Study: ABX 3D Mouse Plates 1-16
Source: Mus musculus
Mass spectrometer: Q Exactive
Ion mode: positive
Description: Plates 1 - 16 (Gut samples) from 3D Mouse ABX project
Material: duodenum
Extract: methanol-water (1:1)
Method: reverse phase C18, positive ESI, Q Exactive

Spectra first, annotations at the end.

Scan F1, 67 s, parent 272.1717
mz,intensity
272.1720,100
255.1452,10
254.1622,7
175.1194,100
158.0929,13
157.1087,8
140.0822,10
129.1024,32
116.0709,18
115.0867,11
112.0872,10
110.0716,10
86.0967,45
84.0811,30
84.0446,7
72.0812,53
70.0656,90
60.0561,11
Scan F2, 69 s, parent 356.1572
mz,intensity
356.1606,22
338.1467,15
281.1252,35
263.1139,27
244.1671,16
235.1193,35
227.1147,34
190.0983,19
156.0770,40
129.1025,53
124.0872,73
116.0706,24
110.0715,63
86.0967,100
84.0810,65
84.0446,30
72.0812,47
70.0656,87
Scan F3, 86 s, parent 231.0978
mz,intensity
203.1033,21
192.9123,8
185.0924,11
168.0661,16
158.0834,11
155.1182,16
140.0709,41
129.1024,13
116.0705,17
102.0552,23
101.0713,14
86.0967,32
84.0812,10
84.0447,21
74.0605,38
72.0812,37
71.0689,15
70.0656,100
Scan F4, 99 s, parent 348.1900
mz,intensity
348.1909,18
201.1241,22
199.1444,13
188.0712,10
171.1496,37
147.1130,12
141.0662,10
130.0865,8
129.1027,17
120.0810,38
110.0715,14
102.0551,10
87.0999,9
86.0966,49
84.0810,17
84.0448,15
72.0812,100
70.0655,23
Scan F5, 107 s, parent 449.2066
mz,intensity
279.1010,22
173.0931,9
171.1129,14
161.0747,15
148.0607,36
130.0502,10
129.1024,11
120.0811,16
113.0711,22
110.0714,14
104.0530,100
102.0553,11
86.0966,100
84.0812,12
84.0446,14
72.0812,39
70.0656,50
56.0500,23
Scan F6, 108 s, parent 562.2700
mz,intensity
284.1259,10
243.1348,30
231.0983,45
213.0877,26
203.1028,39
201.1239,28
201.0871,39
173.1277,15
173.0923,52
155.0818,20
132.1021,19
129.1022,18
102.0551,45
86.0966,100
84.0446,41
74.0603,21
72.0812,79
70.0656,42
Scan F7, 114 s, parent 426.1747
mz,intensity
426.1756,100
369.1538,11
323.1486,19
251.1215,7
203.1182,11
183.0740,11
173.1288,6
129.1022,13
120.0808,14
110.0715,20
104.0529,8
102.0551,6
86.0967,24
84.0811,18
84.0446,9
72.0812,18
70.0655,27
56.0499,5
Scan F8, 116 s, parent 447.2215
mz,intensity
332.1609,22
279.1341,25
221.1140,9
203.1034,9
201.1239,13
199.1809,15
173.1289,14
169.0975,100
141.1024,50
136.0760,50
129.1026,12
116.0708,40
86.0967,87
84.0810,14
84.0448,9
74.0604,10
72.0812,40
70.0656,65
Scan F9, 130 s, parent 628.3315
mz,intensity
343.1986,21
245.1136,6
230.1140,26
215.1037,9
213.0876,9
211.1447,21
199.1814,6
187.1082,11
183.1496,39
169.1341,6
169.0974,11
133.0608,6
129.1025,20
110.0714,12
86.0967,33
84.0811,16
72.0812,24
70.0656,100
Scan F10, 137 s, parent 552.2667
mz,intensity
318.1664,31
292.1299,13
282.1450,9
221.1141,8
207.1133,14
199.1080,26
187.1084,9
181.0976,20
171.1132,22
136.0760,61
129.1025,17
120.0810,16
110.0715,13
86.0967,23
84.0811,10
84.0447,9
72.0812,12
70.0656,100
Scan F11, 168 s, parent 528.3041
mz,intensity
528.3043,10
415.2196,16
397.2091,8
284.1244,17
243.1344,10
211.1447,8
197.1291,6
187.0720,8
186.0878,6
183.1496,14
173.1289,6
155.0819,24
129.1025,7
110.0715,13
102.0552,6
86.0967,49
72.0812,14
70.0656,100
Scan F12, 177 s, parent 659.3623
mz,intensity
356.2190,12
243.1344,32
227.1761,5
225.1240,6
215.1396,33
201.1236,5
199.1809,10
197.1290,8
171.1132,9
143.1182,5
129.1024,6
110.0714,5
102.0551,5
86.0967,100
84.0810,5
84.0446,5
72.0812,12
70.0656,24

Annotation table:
F1 (272.1717): Fragments: 175.1194 C6H15N4O2+, 72.0812 C4H10N+, 70.0656 C4H8N+. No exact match. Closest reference: isoleucylarginine, CCC(C)C(N)C(=O)NC(CCCN=C(N)N)C(=O)O ([M+H]+ 288.2030), shifted by -16.0313 (-CH4). So [M+H]+ of C11H21N5O3. The scaffold is a hypothesis.
F2 (356.1572): Fragment formulas: 124.0872 C6H10N3+, 86.0967 C5H12N+, 70.0656 C4H8N+. C14H22N5O6+; most likely C14H21N5O6 as [M+H]+. No structure assigned.
Possible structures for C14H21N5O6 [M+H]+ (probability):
  Cn1cnc(CC(NC(=O)C(N)CCC(=O)O)C(=O)NCC(=O)O)c1 (in silico): 0.19
  not listed: 0.81
F3 (231.0978): Fragments: 140.0709 C7H10NO2+, 74.0605 C3H8NO+, 70.0656 C4H8N+. The ion is C9H15N2O5+.
F4 (348.1900): C16H27N3NaO4+; most likely C16H27N3O4 as [M+Na]+. No structure assigned. Another ion of the same compound would help confirm this.
F5 (449.2066): Fragment formulas: 148.0607 C5H10NO4+, 104.0530 C4H10NS+, 86.0966 C5H12N+, 72.0812 C4H10N+, 70.0656 C4H8N+, 56.0500 C3H6N+. C18H33N4O7S+; most likely C18H32N4O7S as [M+H]+. No structure assigned. Class: Polypeptides.
Possible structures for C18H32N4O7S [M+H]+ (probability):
  CSCCC(NC(=O)CNC(=O)C(N)CC(C)C)C(=O)NC(CCC(=O)O)C(=O)O (in silico): 0.16
  CCC(C)C(N)C(=O)NCC(=O)NC(CCSC)C(=O)NC(CCC(=O)O)C(=O)O (in silico): 0.04
  not listed: 0.80
F6 (562.2700): C23H40N5O11+; most likely C23H39N5O11 as [M+H]+. No structure assigned.
F7 (426.1747): Main product ions: 323.1486 C16H20N4NaO2+, 110.0715 C5H8N3+, 86.0967 C5H12N+, 70.0655 C4H8N+. C19H25N5NaO5+; most likely C19H25N5O5 as [M+Na]+. No structure assigned. Class: Polypeptides.
Possible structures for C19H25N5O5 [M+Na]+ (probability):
  CC(N)C(=O)NC(C)C(=O)NC(Cc1c[nH]c2ccccc12)C(=O)NCC(=O)O (in silico): 0.21
  not listed: 0.79
F8 (447.2215): The ion is C20H32N4NaO6+. Another ion of the same compound would help confirm this.
F9 (628.3315): Main product ions: 230.1140 C9H16N3O4+, 211.1447 C11H19N2O2+, 183.1496 C10H19N2O+, 86.0967 C5H12N+, 72.0812 C4H10N+, 70.0656 C4H8N+. C27H46N7O10+; most likely C27H45N7O10 as [M+H]+. No structure assigned.
F10 (552.2667): C25H38N5O9+; most likely C25H37N5O9 as [M+H]+. No structure assigned. Class: Polypeptides.
Possible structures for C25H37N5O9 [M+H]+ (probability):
  CC(NC(=O)C(N)Cc1ccc(O)cc1)C(=O)N1CCCC1C(=O)NC(C(=O)NC(C(=O)O)C(C)O)C(C)O (in silico): 0.13
  not listed: 0.87
F11 (528.3041): Peaks explained: 155.0819 C7H11N2O2+, 86.0967 C5H12N+, 70.0656 C4H8N+. C24H42N5O8+; most likely C24H41N5O8 as [M+H]+. No structure assigned.
F12 (659.3623): C29H51N6O11+; most likely C29H50N6O11 as [M+H]+. No structure assigned.
